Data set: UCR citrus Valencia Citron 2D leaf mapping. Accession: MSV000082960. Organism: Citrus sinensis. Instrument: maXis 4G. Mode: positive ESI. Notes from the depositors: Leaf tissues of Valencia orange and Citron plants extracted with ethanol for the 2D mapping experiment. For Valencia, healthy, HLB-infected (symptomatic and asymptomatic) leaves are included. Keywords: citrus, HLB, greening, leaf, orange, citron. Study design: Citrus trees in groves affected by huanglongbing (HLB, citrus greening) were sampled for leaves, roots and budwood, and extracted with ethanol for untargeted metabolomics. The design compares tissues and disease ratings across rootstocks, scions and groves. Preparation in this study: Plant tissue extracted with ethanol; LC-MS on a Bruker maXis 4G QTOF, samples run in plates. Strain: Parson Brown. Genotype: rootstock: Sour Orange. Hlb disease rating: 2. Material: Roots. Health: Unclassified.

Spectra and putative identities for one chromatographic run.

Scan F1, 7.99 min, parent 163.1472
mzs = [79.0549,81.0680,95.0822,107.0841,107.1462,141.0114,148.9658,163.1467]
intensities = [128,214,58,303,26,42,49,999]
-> Ion formula C12H19+; adduct and structure open. Confidence 1.00.
Assigned peaks: 79.0549: C6H7+ loss of C6H12 | 81.0680: C6H9+ loss of C6H10 | 107.0841: C8H11+ loss of C4H8 | 163.1467: C12H19+ (precursor)

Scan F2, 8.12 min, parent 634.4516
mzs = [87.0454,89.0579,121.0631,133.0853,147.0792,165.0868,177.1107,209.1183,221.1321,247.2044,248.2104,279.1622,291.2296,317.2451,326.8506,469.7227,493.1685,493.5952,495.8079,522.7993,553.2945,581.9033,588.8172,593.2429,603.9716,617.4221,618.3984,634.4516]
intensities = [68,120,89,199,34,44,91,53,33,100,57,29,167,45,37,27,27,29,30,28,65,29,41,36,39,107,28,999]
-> Ion formula C33H64NO10+; adduct and structure open. Class: Phenol ethers. Confidence 1.00.
Assigned peaks: 89.0579: C4H9O2+ | 121.0631: C8H9O+ | 133.0853: C6H13O3+ | 147.0792: C10H11O+ | 177.1107: C8H17O4+ | 221.1321: C17H17+ | 247.2044: C17H27O+ | 291.2296: C19H31O2+ | 317.2451: C21H33O2+ | 617.4221: C33H61O10+ loss of NH3 | 634.4516: C33H64NO10+ (precursor)

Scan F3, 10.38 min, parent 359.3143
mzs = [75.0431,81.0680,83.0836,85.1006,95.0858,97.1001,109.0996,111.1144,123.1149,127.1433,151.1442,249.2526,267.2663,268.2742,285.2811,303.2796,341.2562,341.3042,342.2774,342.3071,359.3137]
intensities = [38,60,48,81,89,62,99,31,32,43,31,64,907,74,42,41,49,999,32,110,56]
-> Ion formula C21H43O4+; adduct and structure open. Class: Glycerolipids. Confidence 1.00.
Assigned peaks: 81.0680: C6H9+ | 83.0836: C6H11+ | 85.1006: C6H13+ | 95.0858: C7H11+ | 97.1001: C7H13+ | 109.0996: C8H13+ | 267.2663: C18H35O+ loss of C3H8O3 | 341.3042: C21H41O3+ loss of H2O | 359.3137: C21H43O4+ (precursor)

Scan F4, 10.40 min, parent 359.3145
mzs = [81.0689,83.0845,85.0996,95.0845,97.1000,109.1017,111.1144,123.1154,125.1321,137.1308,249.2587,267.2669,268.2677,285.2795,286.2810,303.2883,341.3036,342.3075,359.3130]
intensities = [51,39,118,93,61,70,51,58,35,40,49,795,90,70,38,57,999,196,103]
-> Ion formula C21H43O4+; adduct and structure open. Class: Glycerolipids. Confidence 1.00.
Assigned peaks: 81.0689: C6H9+ | 85.0996: C6H13+ | 95.0845: C7H11+ | 97.1000: C7H13+ | 109.1017: C8H13+ | 111.1144: C8H15+ | 123.1154: C9H15+ | 137.1308: C10H17+ | 267.2669: C18H35O+ loss of C3H8O3 | 303.2883: C18H39O3+ loss of C3H4O | 341.3036: C21H41O3+ loss of H2O | 359.3130: C21H43O4+ (precursor)

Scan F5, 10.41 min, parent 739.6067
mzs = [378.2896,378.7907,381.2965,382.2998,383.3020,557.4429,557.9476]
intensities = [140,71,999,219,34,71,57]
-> Ion formula C42H84NaO8+; adduct and structure open. Confidence 0.97.

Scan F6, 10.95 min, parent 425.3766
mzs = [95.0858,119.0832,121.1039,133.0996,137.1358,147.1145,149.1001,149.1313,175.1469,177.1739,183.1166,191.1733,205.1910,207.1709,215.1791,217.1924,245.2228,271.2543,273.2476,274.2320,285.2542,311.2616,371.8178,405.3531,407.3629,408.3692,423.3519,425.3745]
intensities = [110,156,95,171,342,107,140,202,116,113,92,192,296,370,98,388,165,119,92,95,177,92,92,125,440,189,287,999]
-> Ion formula C30H49O+; adduct and structure open. Confidence 0.99.
Assigned peaks: 95.0858: C7H11+ | 119.0832: C9H11+ | 133.0996: C10H13+ | 147.1145: C11H15+ | 149.1313: C11H17+ | 175.1469: C13H19+ | 183.1166: C14H15+ | 207.1709: C14H23O+ | 215.1791: C16H23+ | 217.1924: C16H25+ | 245.2228: C18H29+ loss of C12H20O | 285.2542: C21H33+ loss of C9H16O | 407.3629: C30H47+ loss of H2O | 425.3745: C30H49O+ (precursor)

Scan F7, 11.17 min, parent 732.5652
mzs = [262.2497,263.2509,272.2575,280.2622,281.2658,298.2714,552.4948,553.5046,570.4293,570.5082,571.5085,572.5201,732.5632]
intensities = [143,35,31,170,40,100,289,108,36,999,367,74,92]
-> C40H78NO10+; most likely C40H77NO10 as [M+H]+. No structure assigned. Confidence 0.95.
Assigned peaks: 262.2497: C18H32N+ | 280.2622: C18H34NO+ | 298.2714: C18H36NO2+ | 552.4948: C34H66NO4+ loss of C6H12O6 | 570.5082: C34H68NO5+ loss of C6H10O5 | 571.5085: C38H67O3+ loss of C2H11NO7 | 572.5201: C34H70NO5+ loss of C6H8O5 | 732.5632: C40H78NO10+ (precursor)

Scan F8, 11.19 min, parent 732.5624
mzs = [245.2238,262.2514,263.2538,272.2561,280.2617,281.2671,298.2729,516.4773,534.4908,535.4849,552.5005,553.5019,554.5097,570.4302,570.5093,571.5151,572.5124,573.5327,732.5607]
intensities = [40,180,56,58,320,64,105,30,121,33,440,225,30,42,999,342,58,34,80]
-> C40H78NO10+; most likely C40H77NO10 as [M+H]+. No structure assigned. Class: Sphingolipids. Confidence 0.97.
Assigned peaks: 245.2238: C18H29+ | 262.2514: C18H32N+ | 272.2561: C16H34NO2+ | 280.2617: C18H34NO+ | 298.2729: C18H36NO2+ | 570.4302: C32H60NO7+ loss of C8H18O3 | 570.5093: C34H68NO5+ loss of C6H10O5 | 732.5607: C40H78NO10+ (precursor)

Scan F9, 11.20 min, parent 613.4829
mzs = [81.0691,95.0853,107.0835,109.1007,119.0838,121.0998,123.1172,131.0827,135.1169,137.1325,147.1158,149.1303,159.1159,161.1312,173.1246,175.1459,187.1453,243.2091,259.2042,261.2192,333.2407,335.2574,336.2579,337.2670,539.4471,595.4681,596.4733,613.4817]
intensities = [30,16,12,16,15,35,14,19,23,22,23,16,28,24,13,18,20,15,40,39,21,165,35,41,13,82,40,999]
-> C39H65O5+; most likely C39H64O5 as [M+H]+. No structure assigned. Class: Glycerolipids. Confidence 0.92.
Assigned peaks: 81.0691: C6H9+ | 95.0853: C7H11+ | 107.0835: C8H11+ | 109.1007: C8H13+ | 119.0838: C9H11+ | 121.0998: C9H13+ | 123.1172: C9H15+ | 135.1169: C10H15+ | 137.1325: C10H17+ | 147.1158: C11H15+ | 149.1303: C11H17+ | 159.1159: C12H15+ | 161.1312: C12H17+ | 175.1459: C13H19+ | 187.1453: C14H19+ | 243.2091: C18H27+ | 259.2042: C18H27O+ | 261.2192: C18H29O+ | 333.2407: C21H33O3+ | 335.2574: C21H35O3+ | 595.4681: C39H63O4+ loss of H2O | 613.4817: C39H65O5+ (precursor)

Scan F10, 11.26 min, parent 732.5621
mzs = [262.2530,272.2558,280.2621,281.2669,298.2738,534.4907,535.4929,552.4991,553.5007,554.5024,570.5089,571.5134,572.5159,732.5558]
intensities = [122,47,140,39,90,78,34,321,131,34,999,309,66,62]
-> C40H78NO10+; most likely C40H77NO10 as [M+H]+. No structure assigned. Class: Sphingolipids. Confidence 0.99.
Assigned peaks: 262.2530: C18H32N+ | 272.2558: C16H34NO2+ | 280.2621: C18H34NO+ | 298.2738: C18H36NO2+ | 570.5089: C34H68NO5+ loss of C6H10O5 | 732.5558: C40H78NO10+ (precursor)

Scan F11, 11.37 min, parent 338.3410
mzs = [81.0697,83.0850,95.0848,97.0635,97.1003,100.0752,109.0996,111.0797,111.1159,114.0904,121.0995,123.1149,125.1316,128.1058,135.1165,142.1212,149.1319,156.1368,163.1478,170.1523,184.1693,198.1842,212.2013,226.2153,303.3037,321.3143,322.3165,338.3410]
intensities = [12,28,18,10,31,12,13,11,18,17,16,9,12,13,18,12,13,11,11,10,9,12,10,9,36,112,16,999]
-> FA 22:1 amide, C22H43NO, [M+H]+ (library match).
Assigned peaks: 81.0697: C6H9+ | 83.0850: C6H11+ | 95.0848: C7H11+ | 97.0635: C6H9O+ | 97.1003: C7H13+ | 100.0752: C5H10NO+ | 109.0996: C8H13+ | 111.0797: C7H11O+ | 111.1159: C8H15+ | 114.0904: C6H12NO+ | 121.0995: C9H13+ | 123.1149: C9H15+ | 125.1316: C9H17+ | 128.1058: C7H14NO+ | 135.1165: C10H15+ | 142.1212: C8H16NO+ loss of C14H28 | 149.1319: C11H17+ loss of C11H27NO | 156.1368: C9H18NO+ loss of C13H26 | 163.1478: C12H19+ loss of C10H25NO | 170.1523: C10H20NO+ loss of C12H24 | 184.1693: C11H22NO+ loss of C11H22 | 198.1842: C12H24NO+ loss of C10H20 | 226.2153: C14H28NO+ loss of C8H16 | 303.3037: C22H39+ loss of H2O + NH3 | 321.3143: C22H41O+ loss of NH3 | 338.3410: C22H44NO+ (precursor)

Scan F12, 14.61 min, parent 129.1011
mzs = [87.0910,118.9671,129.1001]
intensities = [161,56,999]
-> C6H13N2O+; most likely C6H12N2O as [M+H]+. No structure assigned. Confidence 0.92.
Assigned peaks: 87.0910: C4H11N2+ loss of C2H2O | 129.1001: C6H13N2O+ (precursor)
